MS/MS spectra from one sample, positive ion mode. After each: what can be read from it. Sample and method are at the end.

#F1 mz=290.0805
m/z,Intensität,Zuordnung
216.081,24,C16H10N+ loss of C2H2O3
217.088,7,
232.079,4,
234.091,4,C16H12NO+ loss of C2O2
244.077,14,C17H10NO+ loss of CH2O2
262.086,6,C17H12NO2+ loss of CO
272.071,27,C18H10NO2+ loss of H2O
273.071,5,
290.081,100,C18H12NO3+ (precursor)
Assignment: C18H12NO3+; most likely C18H11NO3 as [M+H]+. No structure assigned. (p = 0.98). It comes off at 7.9 min.
Structure candidates for C18H11NO3 [M+H]+, most likely first: 2-(3-Hydroxyquinolin-2-yl)indene-1,3-dione, O=C1c2ccccc2C(=O)C1c1nc2ccccc2cc1O, p=12% | 3-hydroxy-4-[(Z)-indol-3-ylidenemethyl]isochromen-1-one, O=c1oc(O)c(C=C2C=Nc3ccccc32)c2ccccc12, p=4% | something else, p=84%

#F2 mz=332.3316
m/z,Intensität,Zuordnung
91.056,27,C7H7+
92.062,3,
240.269,100,C16H34N+ loss of C7H8
241.271,13,
332.331,95,C23H42N+ (precursor)
Assignment: [M]+ of C23H42N: Benzyl-dimethyl-tetradecylammonium, CCCCCCCCCCCCCC[N+](C)(C)Cc1ccccc1, or an isomer much like it. Likely class: Benzene and substituted derivatives. (p = 0.97). It comes off at 8.5 min.
Structure candidates for C23H42N [M]+, most likely first: Benzyl-dimethyl-tetradecylammonium, CCCCCCCCCCCCCC[N+](C)(C)Cc1ccccc1, p=97% | something else, p=3%

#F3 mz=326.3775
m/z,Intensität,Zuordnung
184.205,3,C12H26N+
186.221,19,C12H28N+
187.224,2,
326.378,100,C22H48N+ (precursor)
Assignment: [M]+ of C22H48N: Didecyl-dimethylammonium, CCCCCCCCCC[N+](C)(C)CCCCCCCCCC, or an isomer much like it. Likely class: Organonitrogen compounds. (p = 0.96). It comes off at 8.8 min.
Structure candidates for C22H48N [M]+, most likely first: Didecyl-dimethylammonium, CCCCCCCCCC[N+](C)(C)CCCCCCCCCC, p=96% | something else, p=4%

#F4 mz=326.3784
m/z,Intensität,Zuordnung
184.208,3,C12H26N+
186.222,27,C12H28N+
187.223,4,
326.378,100,C22H48N+ (precursor)
Assignment: [M]+ of C22H48N: Didecyl-dimethylammonium, CCCCCCCCCC[N+](C)(C)CCCCCCCCCC, or an isomer much like it. Likely class: Organonitrogen compounds. (p = 0.96). It comes off at 8.8 min.
Structure candidates for C22H48N [M]+, most likely first: Didecyl-dimethylammonium, CCCCCCCCCC[N+](C)(C)CCCCCCCCCC, p=96% | something else, p=4%

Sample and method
Species named by the depositors: Homo sapiens
MS platform: maXis
Sample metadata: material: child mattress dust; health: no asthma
Title: Mattress Dust
Tags: asthma
